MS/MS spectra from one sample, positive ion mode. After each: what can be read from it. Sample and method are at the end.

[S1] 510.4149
69.0698|26 "C5H9+"
71.0491|37 "C4H7O+"
81.0699|38 "C6H9+"
93.0698|32 "C7H9+"
95.0854|53 "C7H11+"
99.0803|20 "C6H11O+"
107.0855|46 "C8H11+"
109.1011|63 "C8H13+"
119.0854|31 "C9H11+"
121.1009|46 "C9H13+"
123.1166|36 "C9H15+"
125.0960|83 "C8H13O+"
127.1115|100 "C8H15O+"
133.1010|42 "C10H13+"
135.0802|23 "C9H11O+"
135.1168|40 "C10H15+"
143.1062|22 "C8H15O2+"
145.1010|25 "C11H13+"
147.1166|35 "C11H15+"
149.1321|36 "C11H17+"
151.1117|45 "C10H15O+"
155.1065|33 "C9H15O2+"
159.1167|31 "C12H15+"
161.1321|21 "C12H17+"
175.1480|20 "C13H19+"
183.1376|20 "C11H19O2+"
439.3557|26 "C30H47O2+ (loss of H9NO3)"
457.3659|24 "C30H49O3+ (loss of 2 H2O + NH3)"
Composition C30H56NO5+; not identified further. Retention 7.2 min.

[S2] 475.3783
59.0494|27 "C3H7O+"
69.0699|89 "C5H9+"
71.0491|44 "C4H7O+"
81.0698|61 "C6H9+"
83.0855|32
93.0698|37 "C7H9+"
95.0854|64 "C7H11+"
107.0854|59 "C8H11+"
109.1011|84 "C8H13+"
119.0854|31 "C9H11+"
121.1011|48 "C9H13+"
123.1167|42 "C9H15+"
125.0960|83 "C8H13O+"
127.1116|100 "C8H15O+"
133.1010|42 "C10H13+"
135.0802|45 "C9H11O+"
135.1165|34 "C10H15+"
147.1167|41 "C11H15+"
149.1322|34 "C11H17+"
151.1116|36 "C10H15O+"
155.1065|35
159.1167|27 "C12H15+"
161.1322|26 "C12H17+"
173.1323|26 "C13H17+"
179.1063|27
183.1019|25
183.1378|25
191.1061|30
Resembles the [M+H-H2O]+ spectrum of Panaxatriol (CC1(C)CCCC(C)(C2CCC3(C)C2C(O)CC2C4(C)CCC(O)C(C)(C)C4C(O)CC23C)O1, m/z 459.3833); the precursor differs by +O. (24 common, 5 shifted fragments) Ion formula C30H51O4+. Treat the relationship as a lead only. Retention 7.2 min.

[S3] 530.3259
95.0855|9 "C7H11+"
107.0490|85 "C7H7O+"
107.0853|10 "C8H11+"
109.1012|10 "C8H13+"
119.0854|18 "C9H11+"
121.1011|10 "C9H13+"
122.0235|10 "C6H4NO2+"
133.1010|12 "C10H13+"
135.1166|8 "C10H15+"
147.1167|11 "C11H15+"
173.1322|11 "C13H17+"
202.0861|11 "C12H12NO2+"
216.0653|47 "C12H10NO3+"
227.1793|14 "C17H23+"
229.1948|100 "C17H25+"
255.1740|53 "C18H23O+"
257.1897|9 "C18H25O+"
311.2364|65 "C22H31O+"
338.2107|12 "C22H28NO2+"
362.2595|31 "C26H34O+•"
363.2673|9 "C26H35O+"
444.2526|42 "C29H34NO3+ (loss of C5H10O)"
445.2376|14 "C29H33O4+ (loss of C5H11N)"
462.2632|14 "C29H36NO4+ (loss of C5H8)"
469.3093|29 "C33H41O2+ (loss of CH3NO2)"
512.3152|43 "C34H42NO3+ (loss of H2O)"
513.3040|13
530.3247|21 "precursor"
Composition C34H44NO4+; not identified further. Retention 7.3 min.

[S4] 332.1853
68.9971|7 "C3HO2+"
81.0697|11 "C6H9+"
84.0443|17 "C4H6NO+"
100.0392|6 "C4H6NO2+"
102.0548|23 "C4H8NO2+"
105.0697|6 "C8H9+"
107.0854|13 "C8H11+"
126.0184|8 "C5H4NO3+"
126.0548|7 "C6H8NO2+"
133.1010|11 "C10H13+"
135.1167|6 "C10H15+"
138.0548|7 "C7H8NO2+"
144.0653|14 "C6H10NO3+"
147.1166|15 "C11H15+"
149.1322|6 "C11H17+"
152.0340|44 "C7H6NO3+"
156.0652|7 "C7H10NO3+"
161.1322|12 "C12H17+"
163.1478|89 "C12H19+"
164.1512|6
170.0445|29 "C7H8NO4+"
188.0551|79
189.1270|13 "C13H17O+"
270.1486|7 "C17H20NO2+ (loss of C2H6O2)"
288.1590|9 "C17H22NO3+ (loss of C2H4O)"
304.1902|53 "C18H26NO3+ (loss of CO)"
314.1745|19 "C19H24NO3+ (loss of H2O)"
332.1850|100 "precursor"
Composition C19H26NO4+; not identified further. Retention 7.3 min.

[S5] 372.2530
84.0443|17 "C4H6NO+"
95.0854|7 "C7H11+"
101.0597|9 "C5H9O2+"
105.0697|7 "C8H9+"
107.0854|7 "C8H11+"
111.0439|9 "C6H7O2+"
121.0283|11 "C7H5O2+"
129.0544|16 "C6H9O3+"
138.0549|9 "C7H8NO2+"
147.0650|18
149.1321|9 "C11H17+"
150.0913|8 "C9H12NO+"
152.0703|16 "C8H10NO2+"
156.0653|13 "C7H10NO3+"
161.1322|12 "C12H17+"
173.1322|9 "C13H17+"
175.1478|10 "C13H19+"
177.1635|11 "C13H21+"
178.0860|37 "C10H12NO2+"
182.1174|11 "C10H16NO2+"
196.0966|87 "C10H14NO3+"
200.0914|10
203.1791|7 "C15H23+"
210.1121|9 "C11H16NO3+"
217.1948|15 "C16H25+"
229.1948|27 "C17H25+"
354.2421|14 "C23H32NO2+ (loss of H2O)"
372.2520|100 "precursor"
Ion C23H34NO3+, likely [M+H]+ of C23H33NO3; structure open. Retention 7.3 min.

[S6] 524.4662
69.0699|16 "C5H9+"
71.0491|24 "C4H7O+"
81.0698|43 "C6H9+"
93.0698|28 "C7H9+"
95.0854|63 "C7H11+"
104.1068|21
107.0854|43 "C8H11+"
109.1011|100 "C8H13+"
119.0854|22 "C9H11+"
121.1010|41 "C9H13+"
123.1166|47 "C9H15+"
127.1116|59 "C8H15O+"
133.1009|23 "C10H13+"
135.1167|66 "C10H15+"
137.1322|21 "C10H17+"
147.1165|28 "C11H15+"
149.1323|52 "C11H17+"
153.1272|41 "C10H17O+"
161.1323|26 "C12H17+"
163.1478|35 "C12H19+"
175.1480|25 "C13H19+"
177.1635|26 "C13H21+"
184.0732|27 "C9H12O4+•"
189.1632|21 "C14H21+"
191.1791|19 "C14H23+"
203.1789|22 "C15H23+"
217.1947|25 "C16H25+"
425.3777|31 "C30H49O+ (loss of C2H13NO3)"
Best ion formula, uncertain: C32H62NO4+. Retention 7.3 min.

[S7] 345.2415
67.0543|19 "C5H7+"
69.0699|16 "C5H9+"
81.0698|24 "C6H9+"
93.0698|18 "C7H9+"
95.0490|100 "C6H7O+"
95.0854|33 "C7H11+"
107.0854|29 "C8H11+"
109.1011|92 "C8H13+"
119.0854|12 "C9H11+"
121.1010|32 "C9H13+"
123.0439|94 "C7H7O2+"
123.1167|14 "C9H15+"
125.0596|28 "C7H9O2+"
133.1010|12 "C10H13+"
135.1167|40 "C10H15+"
145.1010|13 "C11H13+"
147.1166|15 "C11H15+"
149.1323|23 "C11H17+"
155.0701|64 "C8H11O3+"
187.1480|13 "C14H19+"
189.1635|41 "C14H21+"
191.1793|41 "C14H23+"
231.1376|13 "C15H19O2+"
267.2105|12 "C20H27+ (loss of C2H6O3)"
295.2053|44 "C21H27O+ (loss of CH6O2)"
313.2157|25 "C21H29O2+ (loss of CH4O)"
327.2314|31 "C22H31O2+ (loss of H2O)"
345.2420|48 "precursor"
Composition C22H33O3+; not identified further. Likely class: Prenol lipids. Possibly formed in the source. Retention 7.3 min.

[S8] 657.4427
86.0963|40 "C5H12N+"
100.1119|13 "C6H14N+"
168.1016|8 "C9H14NO2+"
168.1379|4
182.1174|3
186.1126|7 "C9H16NO3+"
186.1485|24 "C10H20NO2+"
196.1329|100 "C11H18NO2+"
197.1364|6
198.1121|2
200.1278|3
200.1642|6 "C11H22NO2+"
210.1485|33 "C12H20NO2+"
211.1519|2
214.1434|67 "C11H20NO3+"
215.1468|4
228.1591|17 "C12H22NO3+"
286.1644|6 "C14H24NO5+"
314.1954|17 "C16H28NO5+"
328.2108|2
413.2632|3
414.2468|2
427.2790|6 "C22H39N2O6+"
513.3156|3
527.3322|8 "C27H47N2O8+"
640.4150|20 "C33H58N3O9+ (loss of NH3)"
641.4180|5
Ion C33H61N4O9+, likely [M+NH4]+ of C33H57N3O9; structure open. Likely class: Peptidomimetics. Retention 7.4 min.
Possible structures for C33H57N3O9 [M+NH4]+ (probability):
- Enniatin B, CC(C)C1OC(=O)C(C(C)C)N(C)C(=O)C(C(C)C)OC(=O)C(C(C)C)N(C)C(=O)C(C(C)C)OC(=O)C(C(C)C)N(C)C1=O, p=0.13
- CCC(C)C1C(=O)OC(C(C)C)C(=O)N(C)C(C(C)C)C(=O)OC(C(C)C)C(=O)N(C)C(CC)C(=O)OC(C(C)C)C(=O)N1C (in silico), p=0.04
- CCC(C)C1C(=O)OC(C(C)C)C(=O)N(C)C(C(C)CC)C(=O)OC(C(C)C)C(=O)N(C)C(C)C(=O)OC(C(C)C)C(=O)N1C, p=0.04
- none of these, p=0.79

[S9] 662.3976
86.0962|1 "C5H12N+"
168.1381|1 "C10H18NO+"
184.0732|1 "C10H11NNaO+"
196.1329|1 "C11H18NO2+"
218.1147|3 "C11H17NNaO2+"
232.1302|1 "C12H19NNaO2+"
236.1254|1 "C11H19NNaO3+"
308.1462|1 "C14H23NNaO5+"
322.1626|1 "C15H25NNaO5+"
336.1774|15 "C16H27NNaO5+"
337.1806|1
350.1931|4 "C17H29NNaO5+"
354.1881|2 "C16H29NNaO6+"
435.2468|1 "C21H36N2NaO6+"
449.2610|2 "C22H38N2NaO6+"
535.2983|2 "C26H44N2NaO8+"
549.3137|6 "C27H46N2NaO8+"
550.3171|1
662.3970|100 "precursor"
Ion C33H57N3NaO9+, likely [M+Na]+ of C33H57N3O9; structure open. Likely class: Peptidomimetics. Retention 7.4 min.
Possible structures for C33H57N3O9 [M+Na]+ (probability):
- Enniatin B, CC(C)C1OC(=O)C(C(C)C)N(C)C(=O)C(C(C)C)OC(=O)C(C(C)C)N(C)C(=O)C(C(C)C)OC(=O)C(C(C)C)N(C)C1=O, p=0.30
- CCC(C)C1OC(=O)C(C(C)C)N(C)C(=O)C(C(C)C)OC(=O)C(C(C)C)N(C)C(=O)C(C(C)C)OC(=O)C(C(C)C)NC1=O, p=0.07
- CCC(C)C1OC(=O)C(C(C)C)N(C)C(=O)C(C(C)C)OC(=O)C(C(C)C)NC(=O)C(C(C)C)OC(=O)C(C(C)C)N(C)C1=O, p=0.07
- CCC(C)C1OC(=O)C(C(C)C)N(C)C(=O)C(C(C)C)OC(=O)C(C(C)C)N(C)C(=O)C(C(C)C)OC(=O)C(CC)N(C)C1=O (in silico), p=0.03
- none of these, p=0.53

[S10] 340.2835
55.0545|4 "C4H7+"
57.0701|6 "C4H9+"
60.0445|31 "C2H6NO+"
67.0542|4 "C5H7+"
69.0699|12 "C5H9+"
71.0855|3 "C5H11+"
81.0698|8 "C6H9+"
83.0854|14 "C6H11+"
84.0807|4 "C5H10N+"
95.0854|10 "C7H11+"
97.1010|11 "C7H13+"
102.0912|19 "C5H12NO+"
109.1010|7 "C8H13+"
111.1165|4 "C8H15+"
123.1167|4 "C9H15+"
133.1010|5 "C10H13+"
137.0960|3 "C9H13O+"
142.1588|10 "C9H20N+"
147.1165|4 "C11H15+"
172.1329|5 "C9H18NO2+"
196.1331|3 "C11H18NO2+"
245.2261|4 "C18H29+ (loss of C2H9NO3)"
263.2364|7 "C18H31O+ (loss of C2H7NO2)"
280.2630|10 "C18H34NO+ (loss of C2H4O2)"
283.2626|22 "C18H35O2+ (loss of C2H3NO)"
298.2734|21 "C18H36NO2+ (loss of C2H2O)"
322.2736|4 "C20H36NO2+ (loss of H2O)"
340.2838|100 "precursor"
Composition C20H38NO3+; not identified further. Retention 7.4 min.

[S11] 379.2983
57.0701|23 "C4H9+"
69.0699|26 "C5H9+"
71.0855|19 "C5H11+"
81.0697|14 "C6H9+"
83.0854|20 "C6H11+"
85.1010|10 "C6H13+"
89.0595|12
95.0854|13 "C7H11+"
97.1011|18 "C7H13+"
109.1010|11 "C8H13+"
141.0694|14 "C11H9+"
168.1019|9
179.0852|19 "C14H11+"
181.1008|15 "C14H13+"
183.1164|9 "C14H15+"
193.1009|27 "C15H13+"
195.1170|13 "C15H15+"
197.0961|13 "C14H13O+"
197.1324|17 "C15H17+"
207.1165|18 "C16H15+"
211.1115|19 "C15H15O+"
221.1322|10 "C17H17+"
225.1270|19 "C16H17O+"
235.1475|14 "C18H19+"
253.1579|9 "C18H21O+"
351.3039|48 "C26H39+ (loss of CO)"
361.2876|41 "C27H37+ (loss of H2O)"
379.2981|100 "precursor"
Composition C27H39O+; not identified further. Retention 7.4 min.

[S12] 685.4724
86.0963|35 "C5H12N+"
100.1119|6 "C6H14N+"
168.1017|3
168.1379|4
186.1132|2
186.1486|21 "C10H20NO2+"
196.1329|100 "C11H18NO2+"
197.1363|7
200.1642|3
210.1485|14 "C12H20NO2+"
214.1434|62 "C11H20NO3+"
215.1467|4
228.1591|7 "C12H22NO3+"
286.1649|2
314.1955|17 "C16H28NO5+"
414.2476|2
427.2788|7 "C22H39N2O6+"
527.3318|8 "C27H47N2O8+"
640.4149|19 "C33H58N3O9+ (loss of C2H7N)"
641.4175|4
685.4731|8 "precursor"
Composition C35H65N4O9+; not identified further. Likely class: Peptidomimetics. Retention 7.4 min.

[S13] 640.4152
86.0962|49 "C5H12N+"
100.1119|8
168.1015|2
168.1380|3 "C10H18NO+"
186.1131|3
186.1486|25 "C10H20NO2+"
196.1329|100 "C11H18NO2+"
197.1364|6
200.1642|3
210.1485|13
214.1433|65 "C11H20NO3+"
215.1468|4
228.1590|7
314.1954|16 "C16H28NO5+"
427.2792|6 "C22H39N2O6+"
527.3320|8 "C27H47N2O8+"
640.4167|5 "precursor"
Neutral formula C33H57N3O9 ([M+H]+); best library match Enniatin B, SMILES CC(C)C1OC(=O)C(C(C)C)N(C)C(=O)C(C(C)C)OC(=O)C(C(C)C)N(C)C(=O)C(C(C)C)OC(=O)C(C(C)C)N(C)C1=O. (Organic acids and derivatives > Peptidomimetics). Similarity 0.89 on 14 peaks. Possibly an in-source product of S8. Retention 7.4 min.

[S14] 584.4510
62.0602|4
81.0698|11 "C6H9+"
84.0807|6 "C5H10N+"
101.0232|3
102.0912|28 "C5H12NO+"
123.1166|28 "C9H15+"
145.0493|10 "C6H9O4+"
283.2626|43 "C18H35O2+"
284.2660|4
300.2889|3
303.1946|4
331.1897|14
332.1929|2
340.3202|100 "C21H42NO2+"
341.3236|10
366.3355|4 "C23H44NO2+"
584.4508|42 "precursor"
Ion C33H62NO7+, likely [M+H]+ of C33H61NO7; structure open. Likely class: Fatty Acyls. Retention 7.4 min.
Possible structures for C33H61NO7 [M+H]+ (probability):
- CCCCCCCCCCCCCCCC(=O)OCCN1C(C)(C)CC(OC(=O)CCC(=O)OCCO)CC1(C)C (in silico), p=0.19
- none of these, p=0.81

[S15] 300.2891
57.0701|7 "C4H9+"
62.0602|100 "C2H8NO+"
69.0699|3 "C5H9+"
71.0855|7 "C5H11+"
81.0698|3 "C6H9+"
83.0854|3 "C6H11+"
85.1010|4 "C6H13+"
95.0854|5 "C7H11+"
97.1010|2 "C7H13+"
109.1011|3 "C8H13+"
259.0597|4
282.2786|4 "C18H36NO+ (loss of H2O)"
283.2625|12 "C18H35O2+ (loss of NH3)"
300.2892|18 "precursor"
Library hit: Palmitoylethanolamide; C18H37NO2; [M+H]+; CCCCCCCCCCCCCCCC(=O)NCCO. Chain, branch and double-bond positions are not determined. Class: Organic acids and derivatives > Carboximidic acids and derivatives. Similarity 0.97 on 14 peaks. Retention 7.4 min.

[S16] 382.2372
81.0698|12 "C6H9+"
95.0854|4 "C7H11+"
98.0235|9 "C4H4NO2+"
109.1010|5 "C8H13+"
119.0853|4 "C9H11+"
145.1010|5 "C11H13+"
178.0860|14 "C10H12NO2+"
197.1321|5 "C15H17+"
199.1477|10 "C15H19+"
211.1478|6 "C16H19+"
227.1431|6 "C16H19O+"
239.1789|16 "C18H23+"
240.1868|5 "C18H24+•"
241.1945|5 "C18H25+"
258.1483|7 "C16H20NO2+"
270.1483|9 "C17H20NO2+"
279.1736|6 "C20H23O+"
281.1896|7 "C20H25O+"
282.1480|6 "C18H20NO2+"
288.1580|5
296.1640|11 "C19H22NO2+ (loss of C5H10O)"
302.1743|12 "C18H24NO3+ (loss of C6H8)"
307.1691|5 "C21H23O2+ (loss of C3H9NO)"
314.1744|21 "C19H24NO3+ (loss of C5H8)"
338.2107|16 "C22H28NO2+ (loss of C2H4O)"
340.1899|10 "C21H26NO3+ (loss of C3H6)"
364.2263|4 "C24H30NO2+ (loss of H2O)"
382.2364|100 "precursor"
Composition C24H32NO3+; not identified further. Retention 7.5 min.

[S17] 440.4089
57.0701|4 "C4H9+"
62.0602|17 "C2H8NO+"
69.0699|3
81.0698|6 "C6H9+"
83.0854|3 "C6H11+"
84.0807|4 "C5H10N+"
85.0647|7 "C5H9O+"
95.0854|4 "C7H11+"
102.0912|15 "C5H12NO+"
107.0854|3 "C8H11+"
109.1010|4 "C8H13+"
121.1009|3
123.1166|7 "C9H15+"
133.1010|2
135.1166|2
145.1009|2
159.1164|2
175.1480|2
196.0966|3
201.1634|8 "C15H21+"
283.2628|40 "C18H35O2+"
284.2661|5
300.2892|12 "C18H38NO2+"
340.3202|71 "C21H42NO2+"
341.3234|10
400.2473|4
423.3607|2
440.4089|100 "precursor"
Ion C27H54NO3+, likely [M+H]+ of C27H53NO3; structure open. Retention 7.5 min.
Possible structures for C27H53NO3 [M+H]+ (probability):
- CCCCCCCCCCCCCCCC(=O)OCCN1C(C)(C)CC(O)CC1(C)C (in silico), p=0.20
- none of these, p=0.80

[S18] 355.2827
55.0545|16
57.0701|18
67.0543|51
69.0699|36
81.0698|94 "C6H9+"
83.0854|37 "C6H11+"
93.0698|23 "C7H9+"
95.0854|100 "C7H11+"
97.1011|30 "C7H13+"
107.0854|22 "C8H11+"
109.1011|65 "C8H13+"
119.0855|17 "C9H11+"
121.1011|37 "C9H13+"
123.1166|39 "C9H15+"
133.1010|28 "C10H13+"
135.1167|23 "C10H15+"
137.1324|20 "C10H17+"
147.1167|22 "C11H15+"
149.1323|25 "C11H17+"
151.1479|13 "C11H19+"
161.1323|27 "C12H17+"
163.1480|25 "C12H19+"
175.1479|20 "C13H19+"
214.1071|26
245.2261|70 "C18H29+"
263.2367|79 "C18H31O+ (loss of C3H8O3)"
337.2732|53 "C21H37O3+ (loss of H2O)"
355.2814|96 "precursor"
[M+H]+ of C21H38O4. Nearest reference: MG 18:2; the fit is partial. Class: monoacylglycerol. Retention 7.5 min.

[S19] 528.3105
67.0542|24 "C5H7+"
81.0698|22 "C6H9+"
95.0490|35 "C6H7O+"
95.0854|39 "C7H11+"
107.0490|86 "C7H7O+"
107.0854|35 "C8H11+"
109.1011|36 "C8H13+"
119.0854|65 "C9H11+"
121.1010|21 "C9H13+"
123.1166|24 "C9H15+"
126.0183|21 "C5H4NO3+"
133.1010|56 "C10H13+"
135.1167|36 "C10H15+"
147.1166|50 "C11H15+"
157.1010|18 "C12H13+"
159.1166|18 "C12H15+"
171.1164|29 "C13H15+"
173.1323|34 "C13H17+"
175.1479|26 "C13H19+"
176.0704|89 "C10H10NO2+"
227.1791|22 "C17H23+"
229.1947|100 "C17H25+"
323.2364|17 "C23H31O+"
335.2361|21 "C24H31O+"
354.2052|27 "C22H28NO3+"
422.2685|27 "C27H36NO3+"
482.3052|19 "C33H40NO2+ (loss of CH2O2)"
528.3119|42 "precursor"
Best ion formula, uncertain: C34H42NO4+. Retention 7.5 min.

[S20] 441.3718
71.0491|25 "C4H7O+"
81.0698|39 "C6H9+"
93.0697|27 "C7H9+"
95.0854|67 "C7H11+"
107.0853|52 "C8H11+"
109.1010|57 "C8H13+"
119.0853|33 "C9H11+"
121.1010|67 "C9H13+"
123.1166|36 "C9H15+"
125.0959|100 "C8H13O+"
127.1115|76 "C8H15O+"
133.1009|39 "C10H13+"
135.1166|52 "C10H15+"
147.1165|34 "C11H15+"
149.1322|54 "C11H17+"
155.1063|37 "C9H15O2+"
161.1322|30 "C12H17+"
163.1478|48 "C12H19+"
175.1478|50 "C13H19+"
177.1634|37 "C13H21+"
183.1376|22 "C11H19O2+"
187.1478|23 "C14H19+"
189.1634|29 "C14H21+"
211.1687|30 "C13H23O2+"
217.1946|34 "C16H25+"
271.2415|23 "C20H31+"
423.3612|29 "C30H47O+ (loss of H2O)"
441.3701|70 "precursor"
Composition C30H49O2+; not identified further. Likely class: Prenol lipids. Retention 7.5 min.

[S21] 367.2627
67.0542|21 "C5H7+"
69.0335|17 "C4H5O+"
69.0698|29 "C5H9+"
81.0699|25 "C6H9+"
93.0699|19 "C7H9+"
95.0854|38 "C7H11+"
105.0698|21 "C8H9+"
107.0853|32 "C8H11+"
109.1011|75 "C8H13+"
119.0853|26 "C9H11+"
121.1010|21 "C9H13+"
145.1010|30 "C11H13+"
147.1163|19 "C11H15+"
157.1009|21 "C12H13+"
159.1165|35 "C12H15+"
161.1320|25 "C12H17+"
171.1167|19 "C13H15+"
173.1323|33 "C13H17+"
185.1323|16 "C14H17+"
197.1319|17 "C15H17+"
199.1479|34 "C15H19+"
201.1634|49 "C15H21+"
211.1478|16 "C16H19+"
213.1632|18 "C16H21+"
293.1895|37 "C21H25O+ (loss of C4H10O)"
307.2052|25 "C22H27O+ (loss of C3H8O)"
349.2518|81 "C25H33O+ (loss of H2O)"
367.2620|100 "precursor"
Composition C25H35O2+; not identified further. Likely class: Prenol lipids. Retention 7.5 min.

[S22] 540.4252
57.0702|2
62.0602|4 "C2H8NO+"
81.0698|11 "C6H9+"
84.0807|5 "C5H10N+"
86.0963|21 "C5H12N+"
95.0855|3
100.1120|23 "C6H14N+"
102.0912|26 "C5H12NO+"
123.1167|36 "C9H15+"
184.1697|2
186.1487|9 "C10H20NO2+"
196.1330|9 "C11H18NO2+"
200.1642|9 "C11H22NO2+"
210.1486|8 "C12H20NO2+"
214.1436|17 "C11H20NO3+"
228.1591|14 "C12H22NO3+"
283.2627|42 "C18H35O2+"
284.2661|4
300.2891|3
314.1956|9 "C16H28NO5+"
328.2111|7 "C17H30NO5+"
340.3204|100 "C21H42NO2+"
341.3235|10
358.1982|7
366.3358|4 "C23H44NO2+"
414.2479|2
441.2954|3
540.4257|54 "precursor"
Ion C31H58NO6+, likely [M+H]+ of C31H57NO6; structure open. Likely class: Fatty Acyls. Retention 7.6 min.
Possible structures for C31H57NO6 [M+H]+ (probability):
- CCCCCCCCCCCCCCCC(=O)OCCN1C(C)(C)CC(OC(=O)CCC(=O)O)CC1(C)C (in silico), p=0.23
- none of these, p=0.77

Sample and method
Sample origin: Alternaria
Acquired on: Q Exactive
Material: fungal culture extract
Method: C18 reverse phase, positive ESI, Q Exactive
Time: 3 weeks
Extract: ethyl acetate
Title: Chemical and Genetic Fungal Diversity
